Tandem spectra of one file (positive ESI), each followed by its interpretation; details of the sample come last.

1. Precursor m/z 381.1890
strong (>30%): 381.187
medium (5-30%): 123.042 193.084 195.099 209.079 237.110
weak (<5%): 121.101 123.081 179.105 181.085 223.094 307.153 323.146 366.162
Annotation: Ion C18H30NaO7+, likely [M+Na]+ of C18H30O7; structure open. (p = 0.92). Retention time: 8.8 min.

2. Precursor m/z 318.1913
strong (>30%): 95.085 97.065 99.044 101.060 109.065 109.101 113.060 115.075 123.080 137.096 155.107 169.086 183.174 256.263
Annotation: Ion C15H28NO6+, likely [M+NH4]+ of C15H24O6; structure open. (p = 0.91). Retention time: 8.9 min.

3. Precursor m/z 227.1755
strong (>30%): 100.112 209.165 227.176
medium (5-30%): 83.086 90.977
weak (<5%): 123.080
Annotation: Ion formula C12H23N2O2+; adduct and structure open. (p = 1.00). Retention time: 8.9 min.

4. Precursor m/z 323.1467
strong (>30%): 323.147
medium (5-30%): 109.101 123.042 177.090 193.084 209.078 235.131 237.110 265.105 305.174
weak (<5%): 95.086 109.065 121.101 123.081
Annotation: Ion C15H24NaO6+, likely [M+Na]+ of C15H24O6; structure open. (p = 0.98). Retention time: 9.0 min.
Ranked candidates for C15H24O6 [M+Na]+: CC1CCC(C(C)(O)C=O)C23OOC(C)(CCC12)OC3O: 15%; CC1CCC2C(C)(O)C(O)OC3OC4(C)CCC1C32OO4: 4%; none of these: 81%

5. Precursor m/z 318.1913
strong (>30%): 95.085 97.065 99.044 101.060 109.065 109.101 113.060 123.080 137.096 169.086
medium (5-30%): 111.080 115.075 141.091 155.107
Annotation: Ion formula C15H28NO6+; adduct and structure open. (p = 0.97). Retention time: 9.1 min.

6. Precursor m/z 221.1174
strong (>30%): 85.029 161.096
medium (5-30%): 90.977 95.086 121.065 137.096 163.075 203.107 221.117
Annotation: Ion formula C13H17O3+; adduct and structure open. (p = 1.00). Retention time: 9.1 min.

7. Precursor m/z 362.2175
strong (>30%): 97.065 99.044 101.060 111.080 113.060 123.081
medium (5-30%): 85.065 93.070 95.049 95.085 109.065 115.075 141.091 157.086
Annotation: Ion formula C17H32NO7+; adduct and structure open. (p = 0.98). Retention time: 9.2 min.

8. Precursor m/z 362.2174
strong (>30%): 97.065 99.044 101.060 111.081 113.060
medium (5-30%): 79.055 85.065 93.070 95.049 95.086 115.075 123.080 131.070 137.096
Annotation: Ion formula C17H32NO7+; adduct and structure open. (p = 0.98). Retention time: 9.3 min.

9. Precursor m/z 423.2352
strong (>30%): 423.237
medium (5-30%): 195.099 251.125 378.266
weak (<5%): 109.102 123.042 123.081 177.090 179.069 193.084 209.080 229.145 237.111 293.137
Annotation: Ion C21H36NaO7+, likely [M+Na]+ of C21H36O7; structure open. (p = 0.95). Retention time: 9.4 min.

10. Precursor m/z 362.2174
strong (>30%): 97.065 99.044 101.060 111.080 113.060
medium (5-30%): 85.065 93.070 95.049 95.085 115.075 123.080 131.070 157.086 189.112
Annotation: Ion formula C17H32NO7+; adduct and structure open. (p = 0.98). Retention time: 9.4 min.

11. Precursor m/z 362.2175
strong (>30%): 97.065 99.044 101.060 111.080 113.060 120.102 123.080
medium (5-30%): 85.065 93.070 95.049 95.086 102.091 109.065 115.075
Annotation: Ion formula C17H32NO7+; adduct and structure open. (p = 0.98). Retention time: 9.5 min.

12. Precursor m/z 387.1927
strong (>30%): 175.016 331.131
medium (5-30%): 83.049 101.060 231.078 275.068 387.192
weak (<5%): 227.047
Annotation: No annotation. Retention time: 9.6 min.

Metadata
Source given for the study: environmental samples
Mass spectrometer: Q Exactive
Preparation in this study: Seawater filtered (0.2 um Sterivex), acidified to pH 2, extracted on PPL cartridges, eluted with methanol; analysed by UHPLC-Q Exactive orbitrap LC-MS/MS.
Run details: extract: PPL solid-phase extraction, methanol eluate; setting: dark incubation experiment; material: seawater dissolved organic matter extract
Title: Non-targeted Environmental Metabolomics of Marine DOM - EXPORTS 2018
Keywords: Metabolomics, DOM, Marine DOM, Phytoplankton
